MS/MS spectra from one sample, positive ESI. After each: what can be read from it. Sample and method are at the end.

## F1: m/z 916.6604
76.040 <4>
135.117 <2>
158.081 <3>
215.179 <5> C16H23+
229.159 <2>
321.258 <10> C24H33+
339.268 <16> C24H35O+
414.300 <100> C26H40NO3+
432.311 <26> C26H42NO4+
450.321 <29> C26H44NO5+
Assignment: Ion formula C52H90N3O10+; adduct and structure open. This ion alone may not settle the call. Retention time: 6.1 min.

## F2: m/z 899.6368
76.040 <4>
135.117 <3>
158.081 <4>
215.179 <5> C16H23+
229.159 <3>
321.258 <12> C24H33+
339.268 <18> C24H35O+
414.300 <100> C26H40NO3+
432.311 <17> C26H42NO4+
450.321 <10> C26H44NO5+
Assignment: Ion formula C52H87N2O10+; adduct and structure open. Retention time: 6.2 min.
Ranked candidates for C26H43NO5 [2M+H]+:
  glycodeoxycholic acid, CC(CCC(=O)NCC(=O)O)C1CCC2C3CCC4CC(O)CCC4(C)C3CC(O)C12C 0.30
  Glycoursodeoxycholic acid, CC(CCC(=O)NCC(=O)O)C1CCC2C3C(O)CC4CC(O)CCC4(C)C3CCC12C 0.29
  Glycohyodeoxycholic acid, CC(CCC(=O)NCC(=O)O)C1CCC2C3CC(O)C4CC(O)CCC4(C)C3CCC12C 0.04
  not listed 0.37

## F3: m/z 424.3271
81.071 <12> C6H9+
91.055 <6> C7H7+
99.081 <38> C6H11O+
101.097 <11> C6H13O+
115.076 <38> C6H11O2+
117.091 <19> C6H13O2+
157.122 <100> C9H17O2+
175.133 <9> C9H19O3+
215.164 <8> C12H23O3+
407.301 <15> C21H43O7+ (NH3 lost)
Assignment: Ion C21H46NO7+, likely [M+NH4]+ of C21H42O7; structure open. Likely class: Organooxygen compounds. Retention time: 6.2 min.
Ranked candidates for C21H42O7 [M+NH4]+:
  C=CCOCC(C)OCC(C)OCC(C)OCC(C)OCC(C)OCC(C)O 0.41
  not listed 0.59

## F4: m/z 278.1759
86.097 <22> C5H12N+ (C11H12O3 lost)
105.070 <100> C8H9+ (C8H15NO3 lost)
121.065 <4> C8H9O+ (C8H15NO2 lost)
128.107 <27> C7H14NO+ (C9H10O2 lost)
142.123 <3>
156.102 <7> C8H14NO2+ (C8H10O lost)
213.922 <3>
236.164 <2>
278.176 <2> C16H24NO3+ precursor
Assignment: Ion C16H24NO3+, likely [M+H]+ of C16H23NO3; structure open. Retention time: 6.2 min.

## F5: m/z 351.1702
105.070 <100> C8H9+
130.065 <5> C9H8N+
159.092 <37> C10H11N2+ (C11H12O3 lost)
170.060 <4>
187.087 <15> C11H11N2O+ (C10H12O2 lost)
201.102 <56> C12H13N2O+ (C9H10O2 lost)
229.097 <15> C13H13N2O2+ (C8H10O lost)
234.128 <6> C17H16N+ (C4H7NO3 lost)
263.154 <4> C18H19N2+ (C3H4O3 lost)
292.133 <14> C19H18NO2+ (C2H5NO lost)
Assignment: Ion C21H23N2O3+, likely [M+H]+ of C21H22N2O3; structure open. Likely class: Carboxylic acids and derivatives. Retention time: 6.2 min.
Ranked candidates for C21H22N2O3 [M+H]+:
  CC(=O)NC(Cc1c[nH]c2ccccc12)C(=O)OCCc1ccccc1 (in silico) 0.20
  CC(=O)NC(Cc1c[nH]c2ccccc12)C(=O)OCc1ccc(C)cc1 0.09
  not listed 0.71

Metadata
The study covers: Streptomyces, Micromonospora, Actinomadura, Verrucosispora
Instrument: Q Exactive
Study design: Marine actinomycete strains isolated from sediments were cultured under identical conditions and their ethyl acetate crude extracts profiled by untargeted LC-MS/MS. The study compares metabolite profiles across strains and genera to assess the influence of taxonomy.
Sample: time: 7 days; extract: ethyl acetate; strain: PTE-030; method: Q Exactive, C18, positive mode; medium: medium A1; material: bacterial culture crude extract
Data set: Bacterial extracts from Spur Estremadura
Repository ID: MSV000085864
